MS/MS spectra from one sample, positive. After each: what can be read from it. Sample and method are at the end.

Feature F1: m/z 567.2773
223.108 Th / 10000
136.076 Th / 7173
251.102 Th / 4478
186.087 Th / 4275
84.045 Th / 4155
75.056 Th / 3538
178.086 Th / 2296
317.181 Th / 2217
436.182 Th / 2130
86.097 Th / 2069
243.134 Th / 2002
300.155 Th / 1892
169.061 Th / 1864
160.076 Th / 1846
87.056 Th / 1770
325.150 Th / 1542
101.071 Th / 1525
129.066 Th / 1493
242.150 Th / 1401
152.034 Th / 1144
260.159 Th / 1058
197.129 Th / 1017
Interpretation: Ion C25H39N6O9+, likely [M+H]+ of C25H38N6O9; structure open. Likely class: Polypeptides. Confidence 0.99. Retention time: 174 s.
Peaks: 75.056: C2H7N2O+; 84.045: C4H6NO+; 86.097: C5H12N+; 87.056: C3H7N2O+; 101.071: C4H9N2O+; 129.066: C5H9N2O2+; 136.076: C8H10NO+; 152.034: C7H6NO3+; 160.076: C10H10NO+; 169.061: C7H9N2O3+; 178.086: C10H12NO2+; 186.087: C7H12N3O3+; 197.129: C10H17N2O2+; 223.108: C11H15N2O3+; 242.150: C11H20N3O3+; 243.134: C11H19N2O4+; 325.150: C13H25O9+
Ranked candidates for C25H38N6O9 [M+H]+: CC(C)CC(NC(=O)C(CCC(N)=O)NC(=O)CNC(=O)C(Cc1ccc(O)cc1)NC(=O)C(N)CO)C(=O)O (in silico), p=16%; not listed, p=84%

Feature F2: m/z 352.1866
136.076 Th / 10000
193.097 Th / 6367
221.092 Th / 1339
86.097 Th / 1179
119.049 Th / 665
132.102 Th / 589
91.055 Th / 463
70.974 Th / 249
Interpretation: Ion C17H26N3O5+, likely [M+H]+ of C17H25N3O5; structure open. Confidence 0.91. Retention time: 174 s.
Peaks: 86.097: C5H12N+; 91.055: C7H7+; 119.049: C8H7O+; 132.102: C6H14NO2+; 136.076: C8H10NO+; 193.097: C10H13N2O2+; 221.092: C11H13N2O3+
Ranked candidates for C17H25N3O5 [M+H]+: Gly-Tyr-Ile, CCC(C)C(NC(=O)C(Cc1ccc(O)cc1)NC(=O)CN)C(=O)O, p=11%; Gly-Tyr-Leu, CC(C)CC(NC(=O)C(Cc1ccc(O)cc1)NC(=O)CN)C(=O)O, p=10%; not listed, p=79%

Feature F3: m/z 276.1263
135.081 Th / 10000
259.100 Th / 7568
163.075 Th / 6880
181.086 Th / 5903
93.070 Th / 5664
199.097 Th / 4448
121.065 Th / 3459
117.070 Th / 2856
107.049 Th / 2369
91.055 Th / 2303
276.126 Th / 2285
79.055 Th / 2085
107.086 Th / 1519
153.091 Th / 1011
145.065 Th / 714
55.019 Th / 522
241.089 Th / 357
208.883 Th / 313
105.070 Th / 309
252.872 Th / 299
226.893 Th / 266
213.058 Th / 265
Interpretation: Ion formula C12H22NO4S+; adduct and structure open. Confidence 0.99. Retention time: 176 s.
Peaks: 55.019: C3H3O+; 79.055: C6H7+; 91.055: C7H7+; 93.070: C7H9+; 107.049: C7H7O+; 107.086: C8H11+; 117.070: C9H9+; 121.065: C8H9O+; 135.081: C9H11O+; 145.065: C10H9O+; 153.091: C9H13O2+; 163.075: C10H11O2+; 181.086: C10H13O3+ loss of C2H9NOS; 199.097: C10H15O4+ loss of C2H7NS; 259.100: C12H19O4S+ loss of NH3; 276.126: precursor

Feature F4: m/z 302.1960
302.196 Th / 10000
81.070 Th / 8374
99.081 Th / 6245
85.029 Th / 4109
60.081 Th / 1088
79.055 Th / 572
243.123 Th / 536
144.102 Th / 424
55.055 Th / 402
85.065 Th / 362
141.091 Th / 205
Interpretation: [M+H]+ of CAR 8:1;O, C15H27NO5 (rule-based lipid annotation). Retention time: 177 s.
Peaks: 55.055: C4H7+; 60.081: C3H10N+; 79.055: C6H7+; 81.070: C6H9+; 85.029: C4H5O2+; 85.065: C5H9O+; 99.081: C6H11O+; 144.102: C7H14NO2+; 243.123: C12H19O5+ loss of C3H9N; 302.196: precursor

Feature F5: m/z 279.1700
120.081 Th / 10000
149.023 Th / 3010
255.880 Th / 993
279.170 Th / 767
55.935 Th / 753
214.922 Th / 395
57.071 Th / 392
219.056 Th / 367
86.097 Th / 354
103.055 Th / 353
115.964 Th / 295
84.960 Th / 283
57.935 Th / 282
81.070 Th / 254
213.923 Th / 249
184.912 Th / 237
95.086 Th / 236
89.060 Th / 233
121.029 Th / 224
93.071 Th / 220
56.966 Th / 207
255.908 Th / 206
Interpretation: Ion C15H23N2O3+, likely [M+H]+ of C15H22N2O3; structure open. Likely class: Carboxylic acids and derivatives. Confidence 0.94. Retention time: 178 s.
Peaks: 120.081: C8H10N+; 149.023: C8H5O3+; 279.170: precursor

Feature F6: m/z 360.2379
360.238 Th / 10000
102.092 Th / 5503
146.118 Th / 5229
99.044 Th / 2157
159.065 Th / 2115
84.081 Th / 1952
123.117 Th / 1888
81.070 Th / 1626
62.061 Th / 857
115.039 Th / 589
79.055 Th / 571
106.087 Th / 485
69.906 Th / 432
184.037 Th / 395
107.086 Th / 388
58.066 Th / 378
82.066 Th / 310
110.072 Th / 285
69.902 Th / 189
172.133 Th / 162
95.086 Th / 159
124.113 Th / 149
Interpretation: Ion C18H34NO6+, likely [M+H]+ of C18H33NO6; structure open. Confidence 0.96. Retention time: 181 s.
Peaks: 58.066: C3H8N+; 62.061: C2H8NO+; 79.055: C6H7+; 81.070: C6H9+; 82.066: C5H8N+; 84.081: C5H10N+; 99.044: C5H7O2+; 102.092: C5H12NO+; 106.087: C4H12NO2+; 107.086: C8H11+; 115.039: C5H7O3+; 123.117: C9H15+; 146.118: C7H16NO2+; 159.065: C7H11O4+; 360.238: precursor
Ranked candidates for C18H33NO6 [M+H]+: COC(=O)CCC(=O)OC1CC(C)(C)N(OCC(C)(C)O)C(C)(C)C1, p=4%; CC(C)(O)CON1C(C)(C)CC(OC(=O)CCCC(=O)O)CC1(C)C, p=3%; CC1(C)CC(O)CC(C)(C)N1CCOCCOC(=O)CCCC(=O)O (in silico), p=3%; not listed, p=90%

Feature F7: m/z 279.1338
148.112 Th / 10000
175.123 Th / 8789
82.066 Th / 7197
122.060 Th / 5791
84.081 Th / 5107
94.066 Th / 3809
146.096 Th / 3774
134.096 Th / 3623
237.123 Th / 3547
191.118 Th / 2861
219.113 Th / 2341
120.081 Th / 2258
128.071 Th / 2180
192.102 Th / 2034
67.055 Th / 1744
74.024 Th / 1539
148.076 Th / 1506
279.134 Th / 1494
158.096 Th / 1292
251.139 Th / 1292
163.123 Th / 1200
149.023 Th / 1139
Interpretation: Tentative composition C14H19N2O4+. Confidence 0.52. Retention time: 181 s.
Peaks: 67.055: C5H7+; 74.024: C2H4NO2+; 82.066: C5H8N+; 84.081: C5H10N+; 94.066: C6H8N+; 120.081: C8H10N+; 122.060: C7H8NO+; 128.071: C6H10NO2+; 134.096: C9H12N+; 146.096: C10H12N+; 148.076: C9H10NO+; 148.112: C10H14N+; 149.023: C8H5O3+; 158.096: C11H12N+; 163.123: C10H15N2+; 175.123: C11H15N2+; 191.118: C11H15N2O+ loss of C3H4O3; 192.102: C11H14NO2+ loss of C3H5NO2; 219.113: C12H15N2O2+ loss of C2H4O2; 237.123: C12H17N2O3+ loss of C2H2O; 251.139: C13H19N2O3+ loss of CO; 279.134: precursor

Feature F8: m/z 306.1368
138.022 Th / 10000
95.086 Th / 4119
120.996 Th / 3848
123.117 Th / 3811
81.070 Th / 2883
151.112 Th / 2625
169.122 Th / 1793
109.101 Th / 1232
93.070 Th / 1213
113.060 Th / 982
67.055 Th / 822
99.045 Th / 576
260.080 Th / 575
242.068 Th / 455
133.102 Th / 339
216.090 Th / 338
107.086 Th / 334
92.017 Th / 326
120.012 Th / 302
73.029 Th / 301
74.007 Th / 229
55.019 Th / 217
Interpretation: Ion formula C13H24NO5S+; adduct and structure open. Confidence 0.97. Retention time: 184 s.
Peaks: 67.055: C5H7+; 81.070: C6H9+; 93.070: C7H9+; 95.086: C7H11+; 99.045: C5H7O2+; 109.101: C8H13+; 113.060: C6H9O2+; 120.996: C3H5O3S+; 123.117: C9H15+; 138.022: C3H8NO3S+; 151.112: C10H15O+; 169.122: C10H17O2+

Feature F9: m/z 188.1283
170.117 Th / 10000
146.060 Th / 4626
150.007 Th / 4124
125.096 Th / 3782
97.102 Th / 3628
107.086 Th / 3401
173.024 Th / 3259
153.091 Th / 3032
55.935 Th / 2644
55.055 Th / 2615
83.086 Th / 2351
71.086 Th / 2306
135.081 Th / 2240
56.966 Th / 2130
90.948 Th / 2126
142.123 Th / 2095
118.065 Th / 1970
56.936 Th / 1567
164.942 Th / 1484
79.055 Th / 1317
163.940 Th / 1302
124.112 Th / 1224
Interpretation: Ion formula C9H18NO3+; adduct and structure open. Confidence 0.99. Retention time: 189 s.
Peaks: 55.055: C4H7+; 71.086: C5H11+; 79.055: C6H7+; 83.086: C6H11+; 97.102: C7H13+ loss of C2H5NO3; 107.086: C8H11+ loss of CH7NO3; 118.065: C8H8N+ loss of CH10O3; 124.112: C8H14N+ loss of CH2O2 + H2O; 125.096: C8H13O+ loss of CH5NO2; 135.081: C9H11O+ loss of 2 H2O + NH3; 142.123: C8H16NO+ loss of CH2O2; 153.091: C9H13O2+ loss of H2O + NH3; 170.117: C9H16NO2+ loss of H2O
Ranked candidates for C9H17NO3 [M+H]+: 8-amino-7-oxononanoic acid, CC(N)C(=O)CCCCCC(=O)O, p=8%; 9-amino-9-oxononanoic acid, NC(=O)CCCCCCCC(=O)O, p=7%; 9-amino-8-oxononanoic acid, NCC(=O)CCCCCCC(=O)O, p=4%; not listed, p=81%

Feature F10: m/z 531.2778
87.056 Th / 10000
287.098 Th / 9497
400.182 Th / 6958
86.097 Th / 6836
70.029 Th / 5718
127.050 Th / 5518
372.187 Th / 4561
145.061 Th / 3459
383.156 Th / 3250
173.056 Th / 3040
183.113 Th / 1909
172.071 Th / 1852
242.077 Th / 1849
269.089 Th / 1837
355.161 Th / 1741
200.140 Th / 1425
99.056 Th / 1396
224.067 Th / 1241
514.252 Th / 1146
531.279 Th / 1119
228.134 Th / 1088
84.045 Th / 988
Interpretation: Ion C22H39N6O9+, likely [M+H]+ of C22H38N6O9; structure open. Confidence 0.98. Retention time: 193 s.
Peaks: 70.029: C3H4NO+; 84.045: C4H6NO+; 86.097: C5H12N+; 87.056: C3H7N2O+; 99.056: C4H7N2O+; 127.050: C5H7N2O2+; 145.061: C5H9N2O3+; 172.071: C6H10N3O3+; 173.056: C6H9N2O4+; 183.113: C9H15N2O2+; 200.140: C9H18N3O2+; 224.067: C9H10N3O4+; 228.134: C8H16N6O2+•; 242.077: C9H12N3O5+; 269.089: C10H13N4O5+; 355.161: C15H23N4O6+; 372.187: C15H26N5O6+; 383.156: C16H23N4O7+; 514.252: C22H36N5O9+ loss of NH3; 531.279: precursor

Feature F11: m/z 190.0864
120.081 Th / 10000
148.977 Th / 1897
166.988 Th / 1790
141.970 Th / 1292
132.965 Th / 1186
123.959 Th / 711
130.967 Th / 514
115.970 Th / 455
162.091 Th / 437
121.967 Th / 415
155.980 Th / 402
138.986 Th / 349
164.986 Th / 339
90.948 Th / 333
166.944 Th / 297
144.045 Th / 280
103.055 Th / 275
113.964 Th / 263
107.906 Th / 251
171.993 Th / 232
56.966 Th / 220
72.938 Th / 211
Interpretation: Ion C11H12NO2+, likely [M+H]+ of C11H11NO2; structure open. Confidence 0.94. Retention time: 197 s.
Peaks: 120.081: C8H10N+ loss of C3H2O2; 162.091: C10H12NO+ loss of CO

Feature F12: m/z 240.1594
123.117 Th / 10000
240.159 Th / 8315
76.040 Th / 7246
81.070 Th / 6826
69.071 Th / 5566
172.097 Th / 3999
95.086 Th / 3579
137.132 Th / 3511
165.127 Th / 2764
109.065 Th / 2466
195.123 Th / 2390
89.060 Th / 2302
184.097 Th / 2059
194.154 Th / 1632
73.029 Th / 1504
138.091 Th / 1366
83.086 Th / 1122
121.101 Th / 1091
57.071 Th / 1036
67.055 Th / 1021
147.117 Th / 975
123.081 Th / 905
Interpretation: Ion C13H22NO3+, likely [M+H]+ of C13H21NO3; structure open. Likely class: Carboxylic acids and derivatives. Confidence 0.75. Retention time: 198 s.
Peaks: 57.071: C4H9+; 67.055: C5H7+; 69.071: C5H9+; 73.029: C3H5O2+; 76.040: C2H6NO2+; 81.070: C6H9+; 83.086: C6H11+; 95.086: C7H11+; 109.065: C7H9O+; 121.101: C9H13+; 123.081: C8H11O+; 123.117: C9H15+; 137.132: C10H17+; 138.091: C8H12NO+; 147.117: C11H15+ loss of C2H7NO3; 165.127: C11H17O+ loss of C2H5NO2; 172.097: C8H14NO3+ loss of C5H8; 184.097: C9H14NO3+ loss of C4H8; 194.154: C12H20NO+ loss of CH2O2; 240.159: precursor
Ranked candidates for C13H21NO3 [M+H]+: CC(C)=CCCC(C)=CCC(=O)NCC(=O)O (in silico), p=10%; C=C(C)C(CC=C(C)C)CC(=O)NCC(=O)O (in silico), p=4%; not listed, p=86%

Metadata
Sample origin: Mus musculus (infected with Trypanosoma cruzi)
Mass spectrometer: Q Exactive
Treatment: vehicle
Method: polar C18, positive mode, Q Exactive
Extract: methanol (100%)
Health: acute Chagas disease
Material: blood plasma
Latitude and longitude as deposited: 35.19 N, 97.44 W
Dataset: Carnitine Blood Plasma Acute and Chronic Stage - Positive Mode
